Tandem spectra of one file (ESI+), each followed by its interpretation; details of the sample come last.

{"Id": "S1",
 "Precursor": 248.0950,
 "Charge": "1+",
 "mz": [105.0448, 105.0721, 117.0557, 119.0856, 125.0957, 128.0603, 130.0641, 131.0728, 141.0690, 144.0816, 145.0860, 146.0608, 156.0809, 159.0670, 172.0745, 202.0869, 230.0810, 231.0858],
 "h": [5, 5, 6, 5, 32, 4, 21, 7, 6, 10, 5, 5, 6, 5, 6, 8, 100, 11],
 "annotation": ["", "", "", "C9H11+ (C4H3NO4 lost)", "", "", "C9H8N+ (C4H6O4 lost)", "", "C11H9+ (C2H5NO4 lost)", "", "", "C9H8NO+ (C4H6O3 lost)", "C11H10N+ (C2H4O4 lost)", "", "C11H10NO+ (C2H4O3 lost)", "C12H12NO2+ (CH2O2 lost)", "C13H12NO3+ (H2O lost)", ""]}
Interpretation: Likely formula C13H13NO4 ([M+H]+, ion C13H14NO4+). Confidence 0.83. Retention 2.5 min.

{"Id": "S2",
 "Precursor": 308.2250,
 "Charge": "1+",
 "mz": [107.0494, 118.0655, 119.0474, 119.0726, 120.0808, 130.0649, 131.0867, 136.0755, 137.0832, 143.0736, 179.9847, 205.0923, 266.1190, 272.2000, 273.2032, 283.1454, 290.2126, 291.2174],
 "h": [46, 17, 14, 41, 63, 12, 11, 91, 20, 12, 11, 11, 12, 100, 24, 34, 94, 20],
 "annotation": ["C7H7O+", "C8H8N+ (C10H22O3 lost)", "", "C8H9N+•", "C8H10N+ (C10H20O3 lost)", "C9H8N+ (C9H22O3 lost)", "", "C8H10NO+ (C10H20O2 lost)", "C8H11NO+•", "C10H9N+•", "", "", "", "C18H26NO+ (2 H2O lost)", "", "", "C18H28NO2+ (H2O lost)", ""]}
Interpretation: Likely formula C18H29NO3 ([M+H]+, ion C18H30NO3+). Confidence 0.84. Retention 2.6 min.

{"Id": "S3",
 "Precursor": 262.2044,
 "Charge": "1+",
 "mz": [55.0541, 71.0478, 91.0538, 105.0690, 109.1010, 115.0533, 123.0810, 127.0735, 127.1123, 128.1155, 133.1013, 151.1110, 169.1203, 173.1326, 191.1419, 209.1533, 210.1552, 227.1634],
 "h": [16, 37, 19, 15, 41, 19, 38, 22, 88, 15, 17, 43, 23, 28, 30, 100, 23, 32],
 "annotation": ["C4H7+", "", "C7H7+ (C6H21NO4 lost)", "C8H9+ (C5H19NO4 lost)", "C8H13+ (C5H15NO4 lost)", "C9H7+ (C4H21NO4 lost)", "C8H11O+ (C5H17NO3 lost)", "", "C8H15O+ (C5H13NO3 lost)", "", "", "C10H15O+ (C3H13NO3 lost)", "", "C13H17+ (H11NO4 lost)", "C13H19O+ (H9NO3 lost)", "C13H21O2+ (2 H2O + NH3 lost)", "", "C13H23O3+ (H2O + NH3 lost)"]}
Interpretation: Likely formula C13H24O4 ([M+NH4]+, ion C13H28NO4+). Confidence 0.94. Retention 2.7 min.
Possible structures for C13H24O4 [M+NH4]+ (probability): CC(=O)CCC(O)C1(C)CCC(C(C)(C)O)O1, p=0.10; none of these, p=0.90

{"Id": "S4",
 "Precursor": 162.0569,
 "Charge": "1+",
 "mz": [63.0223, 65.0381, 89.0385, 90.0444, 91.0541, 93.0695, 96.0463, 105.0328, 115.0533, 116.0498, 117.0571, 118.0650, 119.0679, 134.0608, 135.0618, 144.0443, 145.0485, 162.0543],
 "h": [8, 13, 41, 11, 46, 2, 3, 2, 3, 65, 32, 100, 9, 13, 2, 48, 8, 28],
 "annotation": ["", "C5H5+ (C4H3NO2 lost)", "C7H5+ (C2H3NO2 lost)", "", "C7H7+ (C2HNO2 lost)", "", "", "", "", "C8H6N+ (CH2O2 lost)", "C8H7N+•", "C8H8N+ (CO2 lost)", "", "", "", "C9H6NO+ (H2O lost)", "", "precursor"]}
Interpretation: Tentative: Indole-3-carboxylic acid (C9H7NO2, [M+H]+), O=C(O)c1c[nH]c2ccccc12, or a close isomer. Compound class: Organoheterocyclic compounds > Indoles and derivatives. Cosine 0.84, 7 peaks. Retention 2.7 min.

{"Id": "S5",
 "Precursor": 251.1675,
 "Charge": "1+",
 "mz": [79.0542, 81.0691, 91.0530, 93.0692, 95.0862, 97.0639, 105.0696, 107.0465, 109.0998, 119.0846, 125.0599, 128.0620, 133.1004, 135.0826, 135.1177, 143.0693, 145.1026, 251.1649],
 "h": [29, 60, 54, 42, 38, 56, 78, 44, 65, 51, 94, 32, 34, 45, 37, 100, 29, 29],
 "annotation": ["C6H7+ (C9H16O3 lost)", "C6H9+ (C9H14O3 lost)", "C7H7+ (C8H16O3 lost)", "C7H9+ (C8H14O3 lost)", "C7H11+ (C8H12O3 lost)", "C6H9O+ (C9H14O2 lost)", "C8H9+ (C7H14O3 lost)", "", "", "C9H11+ (C6H12O3 lost)", "C7H9O2+ (C8H14O lost)", "C10H8+•", "", "", "", "C7H11O3+ (C8H12 lost)", "", "precursor"]}
Interpretation: Likely formula C15H22O3 ([M+H]+, ion C15H23O3+). Confidence 0.84. Retention 2.8 min.

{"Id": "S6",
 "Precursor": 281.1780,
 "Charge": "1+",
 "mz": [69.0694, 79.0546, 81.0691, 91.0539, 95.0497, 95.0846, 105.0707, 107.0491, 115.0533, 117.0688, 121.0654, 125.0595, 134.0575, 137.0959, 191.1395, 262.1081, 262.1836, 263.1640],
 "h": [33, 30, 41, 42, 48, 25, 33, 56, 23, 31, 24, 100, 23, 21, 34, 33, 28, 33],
 "annotation": ["C5H9+", "C6H7+", "C6H9+", "C7H7+ (C9H18O4 lost)", "C6H7O+ (C10H18O3 lost)", "C7H11+ (C9H14O4 lost)", "C8H9+ (C8H16O4 lost)", "C7H7O+ (C9H18O3 lost)", "C9H7+ (C7H18O4 lost)", "C9H9+ (C7H16O4 lost)", "C8H9O+ (C8H16O3 lost)", "C7H9O2+ (C9H16O2 lost)", "", "C9H13O+ (C7H12O3 lost)", "", "", "", "C16H23O3+ (H2O lost)"]}
Interpretation: Composition C16H25O4+; not identified further. Confidence 1.00. Retention 2.9 min.
Possible structures for C16H24O4 [M+H]+ (probability): CC1CCCC=CC2CC(O)CC2C(O)C=CC(=O)O1, p=0.17; 5-dehydrofumagillol, COC1C(=O)CCC2(CO2)C1C1(C)OC1CC=C(C)C, p=0.05; CCCCCCC(=O)CC1CC2=C(O1)C(O)CCC2=O, p=0.05; none of these, p=0.73

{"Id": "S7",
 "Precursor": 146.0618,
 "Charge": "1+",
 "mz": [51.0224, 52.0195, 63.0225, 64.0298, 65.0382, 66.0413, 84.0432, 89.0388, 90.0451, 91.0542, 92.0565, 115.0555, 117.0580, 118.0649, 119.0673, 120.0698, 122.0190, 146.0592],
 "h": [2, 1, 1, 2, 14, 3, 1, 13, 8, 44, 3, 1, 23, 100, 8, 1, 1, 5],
 "annotation": ["", "", "", "", "C5H5+ (C4H3NO lost)", "", "", "C7H5+ (C2H3NO lost)", "", "C7H7+ (C2HNO lost)", "", "", "C8H7N+•", "C8H8N+ (CO lost)", "", "", "", "precursor"]}
Interpretation: Composition C9H8NO+; not identified further. Confidence 1.00. Retention 3.1 min.

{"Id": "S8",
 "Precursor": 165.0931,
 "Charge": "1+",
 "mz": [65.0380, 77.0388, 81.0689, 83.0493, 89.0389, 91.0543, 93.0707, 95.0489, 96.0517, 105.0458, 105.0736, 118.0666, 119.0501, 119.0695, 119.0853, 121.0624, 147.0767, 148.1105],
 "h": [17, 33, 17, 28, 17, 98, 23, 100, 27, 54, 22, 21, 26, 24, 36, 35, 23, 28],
 "annotation": ["C5H5+ (C5H8O2 lost)", "C6H5+ (C4H8O2 lost)", "C6H9+ (C4H4O2 lost)", "C5H7O+ (C5H6O lost)", "C7H5+ (C3H8O2 lost)", "C7H7+ (C3H6O2 lost)", "C7H9+ (C3H4O2 lost)", "C6H7O+ (C4H6O lost)", "", "", "", "", "", "", "C9H11+ (CH2O2 lost)", "", "", ""]}
Interpretation: Composition C10H13O2+; not identified further. Confidence 0.98. Retention 3.2 min.

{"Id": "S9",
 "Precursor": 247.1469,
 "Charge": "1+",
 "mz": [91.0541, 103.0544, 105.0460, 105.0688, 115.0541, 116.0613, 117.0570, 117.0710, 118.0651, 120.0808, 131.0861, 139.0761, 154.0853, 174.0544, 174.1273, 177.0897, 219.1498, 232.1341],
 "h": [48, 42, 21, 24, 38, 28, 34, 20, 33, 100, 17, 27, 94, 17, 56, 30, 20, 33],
 "annotation": ["C7H7+ (C7H12N2O2 lost)", "C8H7+ (C6H12N2O2 lost)", "", "C8H9+ (C6H10N2O2 lost)", "C9H7+ (C5H12N2O2 lost)", "C9H8+•", "C8H7N+•", "", "C8H8N+ (C6H11NO2 lost)", "C8H10N+ (C6H9NO2 lost)", "C10H11+ (C4H8N2O2 lost)", "C8H11O2+ (C6H8N2 lost)", "C8H12NO2+ (C6H7N lost)", "C10H8NO2+ (C4H11N lost)", "C12H16N+ (C2H3NO2 lost)", "C11H13O2+ (C3H6N2 lost)", "C13H19N2O+ (CO lost)", ""]}
Interpretation: Ion formula probably C14H19N2O2+. Confidence 0.76. Retention 3.5 min.

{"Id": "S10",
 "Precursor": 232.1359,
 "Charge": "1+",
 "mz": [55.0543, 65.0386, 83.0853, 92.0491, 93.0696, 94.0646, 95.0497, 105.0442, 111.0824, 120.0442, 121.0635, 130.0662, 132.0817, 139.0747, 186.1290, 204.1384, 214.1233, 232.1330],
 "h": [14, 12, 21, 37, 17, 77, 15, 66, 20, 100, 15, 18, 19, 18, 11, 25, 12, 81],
 "annotation": ["C4H7+ (C10H11NO2 lost)", "C5H5+ (C9H13NO2 lost)", "C6H11+ (C8H7NO2 lost)", "C6H6N+ (C8H12O2 lost)", "C7H9+ (C7H9NO2 lost)", "C6H8N+ (C8H10O2 lost)", "C6H7O+ (C8H11NO lost)", "", "", "C7H6NO+ (C7H12O lost)", "C8H9O+ (C6H9NO lost)", "", "", "C8H11O2+ (C6H7N lost)", "", "C13H18NO+ (CO lost)", "C14H16NO+ (H2O lost)", "precursor"]}
Interpretation: Composition C14H18NO2+; not identified further. Confidence 1.00. Retention 3.5 min.

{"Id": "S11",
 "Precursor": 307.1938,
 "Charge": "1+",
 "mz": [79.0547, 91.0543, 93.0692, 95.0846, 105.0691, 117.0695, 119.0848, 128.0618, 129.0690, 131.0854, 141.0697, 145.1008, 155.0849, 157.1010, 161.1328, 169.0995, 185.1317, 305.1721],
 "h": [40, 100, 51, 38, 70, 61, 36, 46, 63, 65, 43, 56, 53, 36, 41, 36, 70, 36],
 "annotation": ["C6H7+", "C7H7+", "C7H9+", "C7H11+", "C8H9+", "C9H9+ (C9H18O4 lost)", "C9H11+ (C9H16O4 lost)", "C10H8+•", "C10H9+ (C8H18O4 lost)", "C10H11+ (C8H16O4 lost)", "C11H9+ (C7H18O4 lost)", "C11H13+ (C7H14O4 lost)", "C12H11+ (C6H16O4 lost)", "C12H13+ (C6H14O4 lost)", "C12H17+ (C6H10O4 lost)", "", "C14H17+ (C4H10O4 lost)", ""]}
Interpretation: Composition C18H27O4+; not identified further. Confidence 0.93. Retention 3.9 min.

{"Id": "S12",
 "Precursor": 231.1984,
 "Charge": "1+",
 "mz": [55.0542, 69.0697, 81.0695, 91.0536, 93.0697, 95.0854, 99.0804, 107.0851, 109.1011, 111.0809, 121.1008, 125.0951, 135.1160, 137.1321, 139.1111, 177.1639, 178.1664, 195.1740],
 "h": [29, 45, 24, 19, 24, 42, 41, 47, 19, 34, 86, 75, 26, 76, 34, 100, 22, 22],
 "annotation": ["C4H7+ (C9H20O3 lost)", "C5H9+ (C8H18O3 lost)", "C6H9+ (C7H18O3 lost)", "C7H7+ (C6H20O3 lost)", "C7H9+ (C6H18O3 lost)", "C7H11+ (C6H16O3 lost)", "C6H11O+ (C7H16O2 lost)", "C8H11+ (C5H16O3 lost)", "C8H13+ (C5H14O3 lost)", "C7H11O+ (C6H16O2 lost)", "", "C8H13O+ (C5H14O2 lost)", "C10H15+ (C3H12O3 lost)", "C10H17+ (C3H10O3 lost)", "", "C13H21+ (3 H2O lost)", "", "C13H23O+ (2 H2O lost)"]}
Interpretation: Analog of 12-Hydroxy lauric acid (O=C(O)CCCCCCCCCCCO); mass difference +14.0157, +CH2. Formula C13H26O3, [M+H]+. The formula is firmer than the structure. Retention 4.0 min.

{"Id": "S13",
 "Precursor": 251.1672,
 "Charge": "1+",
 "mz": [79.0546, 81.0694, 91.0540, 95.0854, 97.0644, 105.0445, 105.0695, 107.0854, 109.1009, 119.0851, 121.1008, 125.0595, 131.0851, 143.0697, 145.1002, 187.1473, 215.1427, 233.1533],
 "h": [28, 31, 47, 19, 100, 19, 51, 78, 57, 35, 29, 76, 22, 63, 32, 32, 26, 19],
 "annotation": ["C6H7+ (C9H16O3 lost)", "C6H9+ (C9H14O3 lost)", "C7H7+ (C8H16O3 lost)", "C7H11+ (C8H12O3 lost)", "C6H9O+ (C9H14O2 lost)", "", "C8H9+ (C7H14O3 lost)", "C8H11+ (C7H12O3 lost)", "C8H13+ (C7H10O3 lost)", "C9H11+ (C6H12O3 lost)", "", "C7H9O2+ (C8H14O lost)", "C10H11+ (C5H12O3 lost)", "C7H11O3+ (C8H12 lost)", "C11H13+ (C4H10O3 lost)", "C14H19+ (CH2O2 + H2O lost)", "C15H19O+ (2 H2O lost)", "C15H21O2+ (H2O lost)"]}
Interpretation: Composition C15H23O3+; not identified further. Confidence 1.00. Retention 4.1 min.

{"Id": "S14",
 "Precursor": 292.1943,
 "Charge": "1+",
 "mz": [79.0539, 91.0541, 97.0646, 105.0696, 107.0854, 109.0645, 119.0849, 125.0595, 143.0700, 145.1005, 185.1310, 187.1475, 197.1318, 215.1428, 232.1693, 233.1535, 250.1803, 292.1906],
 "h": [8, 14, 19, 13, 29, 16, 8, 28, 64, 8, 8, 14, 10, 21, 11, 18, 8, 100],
 "annotation": ["C6H7+", "C7H7+", "C6H9O+ (C11H17NO2 lost)", "C8H9+ (C9H17NO3 lost)", "C8H11+ (C9H15NO3 lost)", "C7H9O+ (C10H17NO2 lost)", "C9H11+ (C8H15NO3 lost)", "C7H9O2+ (C10H17NO lost)", "C7H11O3+ (C10H15N lost)", "C11H13+ (C6H13NO3 lost)", "C14H17+ (C3H9NO3 lost)", "C14H19+ (C3H7NO3 lost)", "C15H17+ (C2H9NO3 lost)", "C15H19O+ (C2H7NO2 lost)", "C15H22NO+ (C2H4O2 lost)", "C15H21O2+ (C2H5NO lost)", "C15H24NO2+ (C2H2O lost)", "precursor"]}
Interpretation: Composition C17H26NO3+; not identified further. Confidence 0.99. Retention 4.1 min.

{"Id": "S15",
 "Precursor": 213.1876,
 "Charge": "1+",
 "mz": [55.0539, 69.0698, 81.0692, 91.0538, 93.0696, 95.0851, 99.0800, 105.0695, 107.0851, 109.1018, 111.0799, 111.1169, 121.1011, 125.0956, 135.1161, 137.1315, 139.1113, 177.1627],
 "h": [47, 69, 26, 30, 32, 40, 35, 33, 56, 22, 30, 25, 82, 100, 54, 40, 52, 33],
 "annotation": ["C4H7+ (C9H18O2 lost)", "C5H9+ (C8H16O2 lost)", "C6H9+ (C7H16O2 lost)", "C7H7+ (C6H18O2 lost)", "C7H9+ (C6H16O2 lost)", "C7H11+ (C6H14O2 lost)", "C6H11O+ (C7H14O lost)", "C8H9+ (C5H16O2 lost)", "C8H11+ (C5H14O2 lost)", "C8H13+ (C5H12O2 lost)", "C7H11O+ (C6H14O lost)", "C8H15+ (C5H10O2 lost)", "", "C8H13O+ (C5H12O lost)", "C10H15+ (C3H10O2 lost)", "C10H17+ (C3H8O2 lost)", "C9H15O+ (C4H10O lost)", "C13H21+ (2 H2O lost)"]}
Interpretation: Likely formula C13H24O2 ([M+H]+, ion C13H25O2+). Confidence 0.90. Retention 4.1 min.

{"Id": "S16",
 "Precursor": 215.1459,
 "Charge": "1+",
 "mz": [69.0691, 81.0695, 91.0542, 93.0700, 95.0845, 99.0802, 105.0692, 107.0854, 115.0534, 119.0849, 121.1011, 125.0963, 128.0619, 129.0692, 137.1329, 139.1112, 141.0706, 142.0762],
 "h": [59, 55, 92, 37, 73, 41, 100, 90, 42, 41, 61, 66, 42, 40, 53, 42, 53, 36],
 "annotation": ["C5H9+ (C10H10O lost)", "C6H9+ (C9H10O lost)", "C7H7+ (C8H12O lost)", "C7H9+ (C8H10O lost)", "C7H11+ (C8H8O lost)", "C6H11O+ (C9H8 lost)", "C8H9+ (C7H10O lost)", "C8H11+ (C7H8O lost)", "C9H7+ (C6H12O lost)", "C9H11+ (C6H8O lost)", "", "C8H13O+ (C7H6 lost)", "C10H8+•", "C10H9+ (C5H10O lost)", "", "C9H15O+ (C6H4 lost)", "C11H9+ (C4H10O lost)", ""]}
Interpretation: Composition C15H19O+; not identified further. Confidence 0.93. Retention 4.2 min.

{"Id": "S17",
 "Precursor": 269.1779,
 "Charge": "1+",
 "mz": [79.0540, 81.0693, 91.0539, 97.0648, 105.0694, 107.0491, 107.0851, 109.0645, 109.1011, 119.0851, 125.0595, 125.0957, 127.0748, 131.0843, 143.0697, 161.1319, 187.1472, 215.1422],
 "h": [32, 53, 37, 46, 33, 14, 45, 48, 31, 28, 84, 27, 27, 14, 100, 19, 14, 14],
 "annotation": ["C6H7+ (C9H18O4 lost)", "C6H9+ (C9H16O4 lost)", "C7H7+ (C8H18O4 lost)", "C6H9O+ (C9H16O3 lost)", "C8H9+ (C7H16O4 lost)", "C7H7O+ (C8H18O3 lost)", "C8H11+ (C7H14O4 lost)", "C7H9O+ (C8H16O3 lost)", "C8H13+ (C7H12O4 lost)", "C9H11+ (C6H14O4 lost)", "C7H9O2+ (C8H16O2 lost)", "C8H13O+ (C7H12O3 lost)", "C7H11O2+ (C8H14O2 lost)", "C10H11+ (C5H14O4 lost)", "C7H11O3+ (C8H14O lost)", "C12H17+ (C3H8O4 lost)", "C14H19+ (CH6O4 lost)", "C15H19O+ (3 H2O lost)"]}
Interpretation: Composition C15H25O4+; not identified further. Confidence 0.95. Retention 4.2 min.

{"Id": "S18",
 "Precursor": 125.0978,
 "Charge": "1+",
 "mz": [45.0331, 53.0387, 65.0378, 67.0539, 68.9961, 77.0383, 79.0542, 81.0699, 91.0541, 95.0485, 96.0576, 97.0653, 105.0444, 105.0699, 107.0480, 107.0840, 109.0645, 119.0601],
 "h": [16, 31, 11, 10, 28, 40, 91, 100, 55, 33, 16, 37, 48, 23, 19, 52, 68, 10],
 "annotation": ["C2H5O+ (C6H8 lost)", "C4H5+ (C4H8O lost)", "C5H5+ (C3H8O lost)", "C5H7+ (C3H6O lost)", "", "C6H5+ (C2H8O lost)", "C6H7+ (C2H6O lost)", "C6H9+ (C2H4O lost)", "C7H7+ (CH6O lost)", "C6H7O+ (C2H6 lost)", "", "C6H9O+ (C2H4 lost)", "", "", "", "", "C7H9O+ (CH4 lost)", ""]}
Interpretation: Composition C8H13O+; not identified further. Confidence 0.93. Retention 4.2 min.

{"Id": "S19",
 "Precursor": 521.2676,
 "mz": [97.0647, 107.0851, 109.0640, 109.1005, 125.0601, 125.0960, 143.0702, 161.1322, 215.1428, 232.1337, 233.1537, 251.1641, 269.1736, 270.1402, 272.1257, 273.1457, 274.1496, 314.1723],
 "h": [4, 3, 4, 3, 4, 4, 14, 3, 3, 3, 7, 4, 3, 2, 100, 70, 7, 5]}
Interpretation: Unassigned. Retention 4.3 min.

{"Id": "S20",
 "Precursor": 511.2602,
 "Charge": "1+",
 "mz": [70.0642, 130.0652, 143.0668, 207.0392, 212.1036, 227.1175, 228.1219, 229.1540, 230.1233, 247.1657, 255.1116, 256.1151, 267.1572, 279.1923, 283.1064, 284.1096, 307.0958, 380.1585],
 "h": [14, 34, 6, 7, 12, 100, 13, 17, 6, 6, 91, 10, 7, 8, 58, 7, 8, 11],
 "annotation": ["C4H8N+", "C9H8N+", "", "C9H7N2O4+", "", "C14H15N2O+", "", "C11H21N2O3+", "", "C11H23N2O4+", "C15H15N2O2+", "", "", "C12H27N2O5+", "C16H15N2O3+", "", "C19H15O4+", "C21H22N3O4+ (C6H13NO2 lost)"]}
Interpretation: Likely formula C27H34N4O6 ([M+H]+, ion C27H35N4O6+). Confidence 0.92. Retention 4.4 min.

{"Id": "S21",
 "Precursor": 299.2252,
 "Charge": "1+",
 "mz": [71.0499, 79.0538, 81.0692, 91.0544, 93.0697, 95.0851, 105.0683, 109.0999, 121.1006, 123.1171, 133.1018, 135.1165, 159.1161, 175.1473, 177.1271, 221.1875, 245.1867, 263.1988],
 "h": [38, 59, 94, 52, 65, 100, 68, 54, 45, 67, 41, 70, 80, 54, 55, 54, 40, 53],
 "annotation": ["C4H7O+", "C6H7+", "C6H9+", "C7H7+", "C7H9+", "C7H11+", "", "C8H13+ (C9H18O4 lost)", "", "C9H15+ (C8H16O4 lost)", "", "C10H15+ (C7H16O4 lost)", "C12H15+ (C5H16O4 lost)", "", "", "", "", "C17H27O2+ (2 H2O lost)"]}
Interpretation: Ion formula probably C17H31O4+. Confidence 0.90. Retention 4.5 min.

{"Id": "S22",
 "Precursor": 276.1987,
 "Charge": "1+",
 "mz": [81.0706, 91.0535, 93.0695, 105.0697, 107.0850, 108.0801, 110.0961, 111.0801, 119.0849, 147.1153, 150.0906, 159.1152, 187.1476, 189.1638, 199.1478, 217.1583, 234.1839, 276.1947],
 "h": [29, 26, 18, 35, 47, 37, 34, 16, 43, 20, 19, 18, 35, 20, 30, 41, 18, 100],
 "annotation": ["C6H9+ (C11H17NO2 lost)", "C7H7+ (C10H19NO2 lost)", "C7H9+ (C10H17NO2 lost)", "C8H9+ (C9H17NO2 lost)", "C8H11+ (C9H15NO2 lost)", "C7H10N+ (C10H16O2 lost)", "C7H12N+ (C10H14O2 lost)", "C7H11O+ (C10H15NO lost)", "C9H11+ (C8H15NO2 lost)", "", "C9H12NO+ (C8H14O lost)", "", "C14H19+ (C3H7NO2 lost)", "C14H21+ (C3H5NO2 lost)", "C15H19+ (C2H7NO2 lost)", "C15H21O+ (C2H5NO lost)", "C15H24NO+ (C2H2O lost)", "precursor"]}
Interpretation: Composition C17H26NO2+; not identified further. Confidence 0.99. Retention 4.5 min.

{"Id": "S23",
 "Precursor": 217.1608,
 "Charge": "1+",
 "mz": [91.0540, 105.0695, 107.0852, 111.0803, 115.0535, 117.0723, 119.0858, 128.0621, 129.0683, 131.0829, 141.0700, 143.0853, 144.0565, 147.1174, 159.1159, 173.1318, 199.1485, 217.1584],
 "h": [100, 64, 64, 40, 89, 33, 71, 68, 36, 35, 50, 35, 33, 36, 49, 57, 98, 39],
 "annotation": ["C7H7+ (C8H14O lost)", "C8H9+ (C7H12O lost)", "C8H11+ (C7H10O lost)", "C7H11O+ (C8H10 lost)", "C9H7+ (C6H14O lost)", "", "C9H11+ (C6H10O lost)", "C10H8+•", "", "", "", "C11H11+ (C4H10O lost)", "", "C11H15+ (C4H6O lost)", "C12H15+ (C3H6O lost)", "C13H17+ (C2H4O lost)", "C15H19+ (H2O lost)", "precursor"]}
Interpretation: Composition C15H21O+; not identified further. Confidence 1.00. Co-elutes with S22, which gives this ion as a fragment: possibly formed in the source. Retention 4.5 min.

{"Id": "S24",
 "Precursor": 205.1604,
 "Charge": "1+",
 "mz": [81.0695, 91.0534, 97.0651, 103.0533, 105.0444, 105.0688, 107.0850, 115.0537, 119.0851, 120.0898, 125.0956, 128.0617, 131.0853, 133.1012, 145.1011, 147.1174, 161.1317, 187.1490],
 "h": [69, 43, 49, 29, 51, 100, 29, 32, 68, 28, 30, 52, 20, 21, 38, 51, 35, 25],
 "annotation": ["C6H9+ (C8H12O lost)", "C7H7+ (C7H14O lost)", "C6H9O+ (C8H12 lost)", "C8H7+ (C6H14O lost)", "", "C8H9+ (C6H12O lost)", "C8H11+ (C6H10O lost)", "", "C9H11+ (C5H10O lost)", "", "C8H13O+ (C6H8 lost)", "", "C10H11+ (C4H10O lost)", "", "C11H13+ (C3H8O lost)", "C11H15+ (C3H6O lost)", "C12H17+ (C2H4O lost)", "C14H19+ (H2O lost)"]}
Interpretation: Composition C14H21O+; not identified further. Confidence 0.99. Retention 4.5 min.

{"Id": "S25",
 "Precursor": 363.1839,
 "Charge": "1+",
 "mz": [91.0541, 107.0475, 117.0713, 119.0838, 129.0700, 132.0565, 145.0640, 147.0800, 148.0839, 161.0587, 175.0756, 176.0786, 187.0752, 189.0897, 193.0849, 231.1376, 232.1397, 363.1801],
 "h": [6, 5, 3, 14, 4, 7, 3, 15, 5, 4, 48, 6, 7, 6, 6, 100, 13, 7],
 "annotation": ["C7H7+", "", "", "", "", "", "", "C10H11O+", "", "C10H9O2+", "C11H11O2+ (C9H16O4 lost)", "", "C12H11O2+ (C8H16O4 lost)", "C12H13O2+ (C8H14O4 lost)", "C11H13O3+ (C9H14O3 lost)", "C15H19O2+ (C5H8O4 lost)", "", "precursor"]}
Interpretation: Composition C20H27O6+; not identified further. Confidence 0.99. Retention 4.6 min.

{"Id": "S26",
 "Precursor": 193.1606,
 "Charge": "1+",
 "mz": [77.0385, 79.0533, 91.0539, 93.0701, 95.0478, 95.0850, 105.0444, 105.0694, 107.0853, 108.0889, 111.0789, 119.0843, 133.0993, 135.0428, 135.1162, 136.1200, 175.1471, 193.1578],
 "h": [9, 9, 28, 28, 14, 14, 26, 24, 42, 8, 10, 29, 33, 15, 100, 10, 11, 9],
 "annotation": ["C6H5+ (C7H16O lost)", "C6H7+ (C7H14O lost)", "C7H7+ (C6H14O lost)", "C7H9+ (C6H12O lost)", "C6H7O+ (C7H14 lost)", "C7H11+ (C6H10O lost)", "", "C8H9+ (C5H12O lost)", "C8H11+ (C5H10O lost)", "", "", "C9H11+ (C4H10O lost)", "", "", "C10H15+ (C3H6O lost)", "", "C13H19+ (H2O lost)", "precursor"]}
Interpretation: Composition C13H21O+; not identified further. Confidence 0.99. Retention 4.7 min.

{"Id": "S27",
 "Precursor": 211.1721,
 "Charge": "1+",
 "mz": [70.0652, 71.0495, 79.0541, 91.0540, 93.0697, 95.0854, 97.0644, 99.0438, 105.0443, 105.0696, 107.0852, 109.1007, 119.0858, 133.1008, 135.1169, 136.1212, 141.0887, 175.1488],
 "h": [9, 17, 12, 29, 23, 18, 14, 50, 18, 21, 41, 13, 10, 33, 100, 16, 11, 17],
 "annotation": ["", "C4H7O+ (C9H16O lost)", "C6H7+ (C7H16O2 lost)", "C7H7+ (C6H16O2 lost)", "C7H9+ (C6H14O2 lost)", "C7H11+ (C6H12O2 lost)", "C6H9O+ (C7H14O lost)", "C5H7O2+ (C8H16 lost)", "", "C8H9+ (C5H14O2 lost)", "C8H11+ (C5H12O2 lost)", "C8H13+ (C5H10O2 lost)", "", "", "C10H15+ (C3H8O2 lost)", "", "", "C13H19+ (2 H2O lost)"]}
Interpretation: Likely formula C13H22O2 ([M+H]+, ion C13H23O2+). Confidence 0.94. Retention 4.7 min.

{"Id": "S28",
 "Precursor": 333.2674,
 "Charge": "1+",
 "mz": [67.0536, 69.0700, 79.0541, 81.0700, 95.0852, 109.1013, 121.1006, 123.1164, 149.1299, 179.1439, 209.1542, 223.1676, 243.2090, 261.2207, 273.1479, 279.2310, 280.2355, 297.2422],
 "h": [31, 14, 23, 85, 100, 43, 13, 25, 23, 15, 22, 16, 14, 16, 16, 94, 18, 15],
 "annotation": ["C5H7+", "C5H9+", "C6H7+", "C6H9+", "C7H11+", "C8H13+", "", "C9H15+", "", "", "", "", "C18H27+ (H10O5 lost)", "C18H29O+ (H8O4 lost)", "", "C18H31O2+ (3 H2O lost)", "", "C18H33O3+ (2 H2O lost)"]}
Interpretation: Level 3: related to the [M+H]+ ion of 13,14-dihydro Prostaglandin F1-alpha, CCCCCC(O)CCC1C(O)CC(O)C1CCCCCCC(=O)O, with -C2H2 (-26.0157 Da). Ion C18H37O5+, neutral C18H36O5. The scaffold is a hypothesis. Retention 4.7 min.

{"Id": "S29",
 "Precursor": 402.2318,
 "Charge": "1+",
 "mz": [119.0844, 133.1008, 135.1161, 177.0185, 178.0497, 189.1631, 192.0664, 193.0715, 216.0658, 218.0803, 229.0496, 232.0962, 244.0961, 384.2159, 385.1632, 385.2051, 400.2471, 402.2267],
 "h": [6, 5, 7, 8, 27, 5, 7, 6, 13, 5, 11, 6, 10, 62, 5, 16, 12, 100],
 "annotation": ["C9H11+", "", "C10H15+", "C9H5O4+", "C9H8NO3+", "C14H21+", "C10H10NO3+", "", "C12H10NO3+ (C11H22O2 lost)", "C12H12NO3+ (C11H20O2 lost)", "C13H9O4+ (C10H23NO lost)", "C13H14NO3+ (C10H18O2 lost)", "C14H14NO3+ (C9H18O2 lost)", "C23H30NO4+ (H2O lost)", "", "", "", "precursor"]}
Interpretation: Likely formula C23H31NO5 ([M+H]+, ion C23H32NO5+). Confidence 0.98. Retention 4.7 min.

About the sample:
Source: Stachybotrys
MS platform: Xevo G2 Q-Tof
Sample: treatment: SAHA (HDAC inhibitor)
Study: Stachybotrys at
Tags: spirolactans
